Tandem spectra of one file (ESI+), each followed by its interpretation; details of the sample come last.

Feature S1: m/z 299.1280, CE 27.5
++++ [>70%]	299.1277 [precursor]
+++ [30-70%]	268.1097 [C17H16O3+•] / 284.1042
++ [10-30%]	225.0910 [C15H13O2+] / 241.0862 [C15H13O3+] / 253.0863 [C16H13O3+] / 269.0809 [C16H13O4+]
+ [<10%]	165.0701 [C13H9+] / 210.0673 [C14H10O2+•] / 213.0916 [C14H13O2+] / 224.0827 / 226.0628 / 237.0542 / 252.0777
Call: Ion C18H19O4+, likely [M+H]+ of C18H18O4; structure open. (p = 0.97).

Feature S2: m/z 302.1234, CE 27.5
++++ [>70%]	72.0816 [C4H10N+] / 85.0291 [C4H5O2+] / 182.0815 [C9H12NO3+]
+++ [30-70%]	86.0971 [C5H12N+] / 97.0289 [C5H5O2+] / 140.0708 [C7H10NO2+] / 143.1180 / 206.0815 [C11H12NO3+]
++ [10-30%]	127.0393 [C6H7O3+] / 136.0757 [C8H10NO+] / 152.0711 [C8H10NO2+] / 164.0709 [C9H10NO2+] / 171.1134 / 178.0860 [C10H12NO2+]
Call: Ion C13H20NO7+, likely [M+H]+ of C13H19NO7; structure open. (p = 0.91).
Chance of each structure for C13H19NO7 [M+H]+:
CCC1=C(C)C(=O)N(C2OC(CO)C(O)C(O)C2O)C1=O: 26%
something else: 74%

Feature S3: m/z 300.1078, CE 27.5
++++ [>70%]	107.0496 [C7H7O+]
+ [<10%]	70.9249 / 283.0819 / 300.1077 [precursor]
Call: Ion formula C13H18NO7+; adduct and structure open. (p = 0.98).

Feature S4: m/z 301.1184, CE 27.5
++++ [>70%]	255.1129 [C15H15N2O2+]
++ [10-30%]	212.0928 [C10H14NO4+] / 227.1180 [C14H15N2O+] / 240.0894 [C14H12N2O2+•] / 283.1079 [C16H15N2O3+] / 301.1185 [precursor]
+ [<10%]	182.0966 / 184.0988 / 199.1233 [C13H15N2+] / 210.0916 [C14H12NO+] / 211.0864 [C13H11N2O+] / 213.1028 / 239.0818 / 241.0977 [C14H13N2O2+]
Call: Ion C16H17N2O4+, likely [M+H]+ of C16H16N2O4; structure open. (p = 0.91).

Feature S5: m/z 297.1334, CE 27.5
++++ [>70%]	107.0496 [C7H7O+]
+ [<10%]	53.0394 / 67.0550 / 69.0706 / 79.0547 [C6H7+] / 81.0707 [C6H9+] / 93.0704 / 95.0497 [C6H7O+] / 95.0860 / 107.0860 / 239.0338 / 282.0524
Call: Ion C15H21O6+, likely [M+H]+ of C15H20O6; structure open. (p = 0.91).

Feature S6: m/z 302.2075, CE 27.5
++++ [>70%]	86.0971 [C5H12N+]
++ [10-30%]	132.1021 [C6H14NO2+] / 143.1180 [C7H15N2O+] / 171.1129 [C8H15N2O2+] / 189.1235 [C8H17N2O3+]
Call: Ion C14H28N3O4+, likely [M+H]+ of C14H27N3O4; structure open. (p = 0.98).
Chance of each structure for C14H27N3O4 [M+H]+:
CC(C)CC(N)C(=O)NCC(=O)NC(CC(C)C)C(=O)O: 13%
Leu-Gly-Ile, CCC(C)C(NC(=O)CNC(=O)C(N)CC(C)C)C(=O)O: 8%
Ile-Gly-Leu, CCC(C)C(N)C(=O)NCC(=O)NC(CC(C)C)C(=O)O: 7%
Ile-Gly-Ile, CCC(C)C(N)C(=O)NCC(=O)NC(C(=O)O)C(C)CC: 5%
something else: 67%

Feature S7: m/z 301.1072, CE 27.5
++++ [>70%]	241.0861 [C15H13O3+] / 301.1072 [precursor]
+++ [30-70%]	181.0649 [C13H9O+] / 198.0677 [C13H10O2+•] / 213.0912 [C14H13O2+] / 269.0810 [C16H13O4+] / 286.0837 [C16H14O5+•]
++ [10-30%]	153.0700 [C12H9+] / 187.0756 / 215.0706 [C13H11O3+] / 226.0627 [C14H10O3+•] / 243.0657 [C14H11O4+] / 254.0578 [C15H10O4+•] / 258.0894 [C15H14O4+•]
Call: Putatively 3,4,6-trimethoxyphenanthrene-2,7-diol (C17H16O5, [M+H]+): COc1cc2c(ccc3cc(O)c(OC)c(OC)c32)cc1O Stereochemistry is not determined.

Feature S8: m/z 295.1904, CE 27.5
++++ [>70%]	137.0598 [C8H9O2+]
+++ [30-70%]	81.0706 [C6H9+] / 277.2081
++ [10-30%]	55.0551 [C4H7+] / 67.0551 [C5H7+] / 69.0707 [C5H9+] / 79.0549 [C6H7+] / 91.0548 [C7H7+] / 95.0861 [C7H11+] / 105.0704 [C8H9+] / 109.0652 [C7H9O+] / 111.0445 [C6H7O2+] / 231.1745 [C16H23O+] / 277.1794
Call: Ion formula C17H27O4+; adduct and structure open. (p = 0.99).

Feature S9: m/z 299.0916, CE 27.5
++++ [>70%]	299.0914 [precursor]
++ [10-30%]	283.0602 [C16H11O5+]
+ [<10%]	183.0806 [C13H11O+] / 184.0885 / 211.0753 [C14H11O2+] / 212.0836 / 237.0546 [C15H9O3+] / 239.0708 [C15H11O3+] / 240.0781 / 255.1022 [C16H15O3+] / 265.0501 [C16H9O4+] / 267.0653 [C16H11O4+] / 268.0731 [C16H12O4+•] / 284.0675
Call: Ion C17H15O5+, likely [M+H]+ of C17H14O5; structure open. (p = 0.92).

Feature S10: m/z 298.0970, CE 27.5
++++ [>70%]	136.0619 [C5H6N5+ protonated adenine]
+ [<10%]	61.0115 [C2H5S+] / 75.0270 [C3H7S+] / 298.0968 [precursor]
Call: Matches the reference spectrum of 5'-methylthioadenosine. Formula C11H15N5O3S, ion [M+H]+, structure n1cnc(N)c2ncn(C3OC(CSC)C(O)C3O)c12. Stereochemistry is not determined.

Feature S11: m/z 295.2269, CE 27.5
++++ [>70%]	67.0551 [C5H7+] / 71.0864 [C5H11+] / 93.0705 [C7H9+] / 277.2166 [C18H29O2+]
+++ [30-70%]	55.0551 [C4H7+] / 69.0707 [C5H9+] / 79.0550 [C6H7+] / 81.0706 [C6H9+] / 91.0548 [C7H7+] / 95.0862 [C7H11+] / 99.0810 [C6H11O+] / 105.0703 [C8H9+] / 107.0860 [C8H11+] / 151.1118 [C10H15O+]
Call: Ion formula C18H31O3+; adduct and structure open. (p = 1.00).

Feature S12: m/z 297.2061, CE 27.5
++++ [>70%]	67.0551 [C5H7+] / 79.0549 [C6H7+] / 81.0705 [C6H9+] / 93.0704 [C7H9+] / 95.0861 [C7H11+] / 107.0859 [C8H11+] / 187.1481 [C14H19+]
+++ [30-70%]	91.0548 [C7H7+] / 105.0703 [C8H9+] / 119.0857 [C9H11+] / 121.1014 [C9H13+] / 131.0856 [C10H11+] / 145.1011 [C11H13+] / 205.1587 [C14H21O+]
Call: Level 3: related to MG 18:3, with -C4H8 (-56.0626 Da). Formula C17H28O4, [M+H]+. Reads as C4H8 fewer (shorter chain). The formula is firmer than the structure.

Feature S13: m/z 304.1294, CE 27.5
++++ [>70%]	256.1081 [C14H14N3O2+] / 286.1186 [C15H16N3O3+]
+++ [30-70%]	227.1054 [C13H13N3O+•] / 240.1132 [C14H14N3O+] / 268.1081 [C15H14N3O2+] / 304.1292 [precursor]
++ [10-30%]	228.1131 [C13H14N3O+]
+ [<10%]	68.0503 / 69.8987 / 173.0710 / 195.0927 / 213.1021 / 226.0976 [C13H12N3O+]
Call: Best ion formula, uncertain: C15H18N3O4+. (p = 0.84).

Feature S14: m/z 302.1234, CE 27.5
++++ [>70%]	85.0291 [C4H5O2+] / 182.0814 [C9H12NO3+]
+++ [30-70%]	72.0815 [C4H10N+] / 97.0290 [C5H5O2+] / 140.0709 [C7H10NO2+] / 143.1181 / 206.0812 [C11H12NO3+]
++ [10-30%]	69.0342 [C4H5O+] / 86.0970 [C5H12N+] / 127.0391 [C6H7O3+] / 136.0761 [C8H10NO+] / 152.0710 [C8H10NO2+] / 164.0708 [C9H10NO2+] / 178.0863 [C10H12NO2+]
Call: Ion formula C13H20NO7+; adduct and structure open. (p = 0.99).

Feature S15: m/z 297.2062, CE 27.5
++++ [>70%]	81.0706 [C6H9+] / 93.0705 [C7H9+] / 95.0861 [C7H11+] / 107.0860 [C8H11+] / 187.1484 [C14H19+]
+++ [30-70%]	67.0551 [C5H7+] / 79.0550 [C6H7+] / 91.0549 [C7H7+] / 105.0704 [C8H9+] / 121.1015 [C9H13+] / 131.0857 [C10H11+] / 145.1013 [C11H13+] / 205.1588 [C14H21O+]
++ [10-30%]	119.0860 [C9H11+]
Call: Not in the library, but it fragments like MG 18:3 offset by -56.0626 = -C4H8. Likely C17H28O4, observed as [M+H]+. Likely change: C4H8 fewer (shorter chain). The scaffold is a hypothesis.

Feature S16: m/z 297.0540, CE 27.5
++++ [>70%]	165.0245 [C8H7NOS+•] / 194.0271 [C9H8NO2S+]
+++ [30-70%]	297.0540 [precursor]
++ [10-30%]	133.0523 [C8H7NO+•] / 138.0372 [C7H8NS+] / 166.0323 [C8H8NOS+] / 240.0324 [C10H10NO4S+] / 251.0488 [C11H11N2O3S+]
+ [<10%]	107.0495 [C7H7O+] / 125.0060 [C6H5OS+] / 148.0217 [C8H6NS+] / 195.0350 / 196.0426 [C9H10NO2S+] / 222.0219 [C10H8NO3S+]
Call: Ion C12H13N2O5S+, likely [M+H]+ of C12H12N2O5S; structure open. Class: Carboxylic acids and derivatives. (p = 0.96).
Chance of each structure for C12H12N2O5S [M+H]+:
O=C(O)CNC(=O)C1CSC(c2cccc(O)c2O)=N1 (in silico): 11%
O=C(O)CNC(=O)C(O)C(O)c1ccc(N=C=S)cc1 (in silico): 5%
something else: 84%

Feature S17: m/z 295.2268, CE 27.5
++++ [>70%]	55.0552 [C4H7+] / 83.0862 [C6H11+]
+++ [30-70%]	67.0551 [C5H7+] / 81.0706 [C6H9+] / 91.0548 [C7H7+] / 93.0705 [C7H9+] / 133.1012 [C10H13+] / 277.2166 [C18H29O2+]
++ [10-30%]	69.0707 [C5H9+] / 79.0549 [C6H7+] / 95.0862 [C7H11+] / 105.0704 [C8H9+] / 111.0809 [C7H11O+] / 149.1327 [C11H17+]
Call: Ion formula C18H31O3+; adduct and structure open. (p = 1.00).

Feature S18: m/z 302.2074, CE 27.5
++++ [>70%]	86.0971 [C5H12N+]
+++ [30-70%]	143.1180 [C7H15N2O+]
++ [10-30%]	171.1128 [C8H15N2O2+]
+ [<10%]	85.0290 / 132.1019 [C6H14NO2+]
Call: Ion C14H28N3O4+, likely [M+H]+ of C14H27N3O4; structure open. (p = 0.98).
Chance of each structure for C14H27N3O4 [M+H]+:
Gly-Ile-Ile, CCC(C)C(NC(=O)C(NC(=O)CN)C(C)CC)C(=O)O: 17%
Gly-Leu-Ile, CCC(C)C(NC(=O)C(CC(C)C)NC(=O)CN)C(=O)O: 5%
Gly-Ile-Leu, CCC(C)C(NC(=O)CN)C(=O)NC(CC(C)C)C(=O)O: 4%
something else: 74%

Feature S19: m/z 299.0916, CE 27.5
++++ [>70%]	299.0914 [precursor]
+++ [30-70%]	256.0731 [C15H12O4+•] / 271.0965 [C16H15O4+]
++ [10-30%]	199.0754 [C13H11O2+] / 213.0547 [C13H9O3+] / 227.0703 [C14H11O3+]
+ [<10%]	152.0624 [C12H8+•] / 165.0699 [C13H9+] / 171.0808 [C12H11O+] / 185.0600 [C12H9O2+] / 225.0912 [C15H13O2+] / 228.0780 [C14H12O3+•] / 253.0861 [C16H13O3+] / 257.0808 [C15H13O4+]
Call: Ion formula C17H15O5+; adduct and structure open. (p = 0.99).

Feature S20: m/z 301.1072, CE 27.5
++++ [>70%]	241.0860 [C15H13O3+] / 301.1071 [precursor]
+++ [30-70%]	181.0649 [C13H9O+] / 198.0677 [C13H10O2+•] / 213.0911 [C14H13O2+] / 269.0810 [C16H13O4+] / 286.0836 [C16H14O5+•]
++ [10-30%]	153.0700 [C12H9+] / 187.0755 / 197.0598 [C13H9O2+] / 215.0704 [C13H11O3+] / 243.0653 [C14H11O4+] / 254.0575 [C15H10O4+•] / 258.0888 [C15H14O4+•]
Call: Neutral formula C17H16O5 ([M+H]+); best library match 3,4,6-trimethoxyphenanthrene-2,7-diol, SMILES COc1cc2c(ccc3cc(O)c(OC)c(OC)c32)cc1O. Belongs to Benzenoids > Phenanthrenes and derivatives.

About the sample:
Source given for the study: Bletilla striata
Mass spectrometer: Q Exactive
Study: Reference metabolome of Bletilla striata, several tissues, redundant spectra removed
